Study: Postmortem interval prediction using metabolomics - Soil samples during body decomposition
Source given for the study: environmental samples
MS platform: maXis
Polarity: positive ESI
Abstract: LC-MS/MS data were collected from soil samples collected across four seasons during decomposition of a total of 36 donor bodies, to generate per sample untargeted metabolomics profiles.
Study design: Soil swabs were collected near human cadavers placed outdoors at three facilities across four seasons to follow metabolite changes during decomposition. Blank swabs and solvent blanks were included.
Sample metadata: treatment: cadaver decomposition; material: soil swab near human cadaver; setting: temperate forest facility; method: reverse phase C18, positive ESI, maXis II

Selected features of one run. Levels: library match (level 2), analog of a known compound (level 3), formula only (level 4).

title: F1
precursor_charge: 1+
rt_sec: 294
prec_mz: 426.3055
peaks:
  123.084: 2
  127.105: 1
  133.087: 3
  171.068: 2
  171.137: 100  # C10H19O2+
  172.115: 4
  172.143: 9
  173.133: 2
  173.149: 2
  409.217: 3
  409.277: 25  # C20H41O8+ (loss of NH3)
  410.267: 5
  411.287: 4
  426.304: 16  # C20H44NO8+ precursor
Assignment: Likely formula C20H40O8 ([M+NH4]+, ion C20H44NO8+).
Candidates for C20H40O8 [M+NH4]+, with the chance of each: CCCCCCCC(=O)OCCOCCOCCOCCOCCOCCO 32%; CCCCC(CC)C(=O)OCCOCCOCCOCCOCCOCCO 26%; something else 42%

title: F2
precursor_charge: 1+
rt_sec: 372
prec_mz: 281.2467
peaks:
  83.086: 13  # C6H11+ (loss of C12H22O2)
  95.087: 11  # C7H11+ (loss of C11H22O2)
  97.101: 43  # C7H13+ (loss of C11H20O2)
  111.117: 25  # C8H15+ (loss of C10H18O2)
  121.104: 16
  125.135: 17
  163.148: 15  # C12H19+ (loss of C6H14O2)
  179.141: 17  # C12H19O+ (loss of C6H14O)
  193.161: 15
  221.222: 14
  245.226: 49  # C18H29+ (loss of 2 H2O)
  263.236: 100  # C18H31O+ (loss of H2O)
  264.238: 19
  281.244: 33  # C18H33O2+ precursor
Assignment: The ion is C18H33O2+.

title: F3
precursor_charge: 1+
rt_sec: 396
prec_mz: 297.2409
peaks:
  121.101: 30  # C9H13+ (loss of C9H20O3)
  123.101: 17
  135.114: 28
  149.085: 14
  167.145: 17
  169.122: 17  # C10H17O2+ (loss of C8H16O)
  177.164: 14  # C13H21+ (loss of C5H12O3)
  183.137: 53  # C11H19O2+ (loss of C7H14O)
  233.225: 55  # C17H29+ (loss of CH2O2 + H2O)
  234.226: 42
  261.219: 74  # C18H29O+ (loss of 2 H2O)
  262.212: 14
  279.234: 100  # C18H31O2+ (loss of H2O)
  280.235: 17
Assignment: The ion is C18H33O3+.

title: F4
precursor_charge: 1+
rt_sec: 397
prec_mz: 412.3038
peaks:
  84.043: 3
  93.058: 3
  97.069: 3
  98.988: 7
  102.055: 19  # C4H8NO2+
  125.134: 4  # C9H17+
  130.050: 50  # C5H8NO3+
  131.058: 3
  148.029: 11
  148.061: 100  # C5H10NO4+
  149.063: 9
  265.250: 17  # C18H33O+ (loss of C5H9NO4)
  394.297: 9  # C23H40NO4+ (loss of H2O)
  412.307: 80  # C23H42NO5+ precursor
Assignment: Likely formula C23H41NO5 ([M+H]+, ion C23H42NO5+).

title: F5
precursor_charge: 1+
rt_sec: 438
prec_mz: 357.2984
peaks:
  109.099: 9  # C8H13+
  121.099: 8
  149.132: 5  # C11H17+
  151.147: 6  # C11H19+
  165.164: 5  # C12H21+ (loss of C9H20O4)
  247.211: 6
  247.241: 29  # C18H31+ (loss of C3H10O4)
  248.245: 7
  265.251: 100  # C18H33O+ (loss of C3H8O3)
  266.248: 21
  283.266: 19  # C18H35O2+ (loss of C3H6O2)
  339.289: 61  # C21H39O3+ (loss of H2O)
  340.296: 14
  357.295: 31
Assignment: [M+H]+ of C21H40O4. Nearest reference: MG 18:1; the fit is partial. The chain is known only by its carbons and double bonds.
